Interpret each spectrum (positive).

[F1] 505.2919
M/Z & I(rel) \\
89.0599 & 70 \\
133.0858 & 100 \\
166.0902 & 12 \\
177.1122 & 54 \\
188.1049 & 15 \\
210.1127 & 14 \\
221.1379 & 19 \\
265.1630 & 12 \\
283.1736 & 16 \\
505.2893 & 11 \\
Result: The ion is C21H45O13+. Retention 207 s.
Annotated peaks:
m/z 89.0599 C4H9O2+
m/z 133.0858 C6H13O3+
m/z 177.1122 C8H17O4+
m/z 221.1379 C10H21O5+
m/z 265.1630 C12H25O6+
m/z 283.1736 C12H27O7+
m/z 505.2893 C21H45O13+ precursor

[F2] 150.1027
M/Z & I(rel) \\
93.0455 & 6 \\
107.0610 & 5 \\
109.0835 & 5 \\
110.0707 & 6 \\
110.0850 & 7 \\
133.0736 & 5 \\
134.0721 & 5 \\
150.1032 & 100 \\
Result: Ion C8H12N3+, likely [M+H]+ of C8H11N3; structure open. Retention 597 s.
Structure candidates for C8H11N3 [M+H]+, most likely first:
4-N-cyclopropylpyridine-3,4-diamine, Nc1cnccc1NC1CC1, p=14%
1-methyl-N-[(Z)-prop-1-enyl]pyrazin-2-imine, CC=CN=c1cnccn1C, p=10%
3-methyl-1,2,3,4-tetrahydropyrido[3,4-b]pyrazine, CC1CNc2ccncc2N1, p=8%
7,7-dimethyl-5,6-dihydropyrrolo[3,4-d]pyrimidine, CC1(C)NCc2cncnc21, p=5%
other, p=63%
Annotated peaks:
m/z 93.0455 C5H5N2+
m/z 107.0610 C6H7N2+
m/z 110.0707 C5H8N3+
m/z 134.0721 C7H8N3+
m/z 150.1032 C8H12N3+ precursor

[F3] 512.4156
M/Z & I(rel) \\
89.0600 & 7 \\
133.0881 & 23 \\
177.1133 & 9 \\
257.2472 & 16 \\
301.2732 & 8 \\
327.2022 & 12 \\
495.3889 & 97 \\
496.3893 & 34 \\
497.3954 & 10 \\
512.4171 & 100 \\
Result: The ion is C26H58NO8+. Likely class: Organooxygen compounds. Retention 399 s.
Annotated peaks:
m/z 89.0600 C4H9O2+
m/z 177.1133 C8H17O4+
m/z 257.2472 C16H33O2+
m/z 327.2022 C14H31O8+
m/z 495.3889 C26H55O8+
m/z 512.4171 C26H58NO8+ precursor

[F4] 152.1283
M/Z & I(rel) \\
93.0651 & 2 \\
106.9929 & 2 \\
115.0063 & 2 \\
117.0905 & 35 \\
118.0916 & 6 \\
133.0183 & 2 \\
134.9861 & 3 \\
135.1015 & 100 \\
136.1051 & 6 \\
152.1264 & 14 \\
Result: Ion C6H18NO3+, likely [M+NH4]+ of C6H14O3; structure open. Retention 55 s.
Structure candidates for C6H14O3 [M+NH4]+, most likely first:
1,1'-oxydi-2-propanol, CC(O)COCC(C)O, p=14%
2-(2-Ethoxyethoxy)ethanol, CCOCCOCCO, p=11%
other, p=75%
Annotated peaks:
m/z 117.0905 C6H13O2+
m/z 135.1015 C6H15O3+
m/z 152.1264 C6H18NO3+ precursor

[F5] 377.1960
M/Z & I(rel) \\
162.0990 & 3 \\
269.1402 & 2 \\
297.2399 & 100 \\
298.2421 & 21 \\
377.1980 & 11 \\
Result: Ion C16H34NaO6S+, likely [M+Na]+ of C16H34O6S; structure open. Likely class: Organic sulfuric acids and derivatives. Retention 354 s.
Structure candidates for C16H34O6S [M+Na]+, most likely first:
2-(2-dodecoxyethoxy)ethyl hydrogen sulfate, CCCCCCCCCCCCOCCOCCOS(=O)(=O)O, p=46%
other, p=54%
Annotated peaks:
m/z 297.2399 C16H34NaO3+
m/z 377.1980 C16H34NaO6S+ precursor

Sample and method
Sample origin: Homo sapiens
Mass spectrometer: maXis
Sample metadata: extract: ethanol-water 1:1; material: facial skin swab; method: C18 reverse phase, ESI positive, maXis; clinical group: healthy
Title: Shiseido skin samples
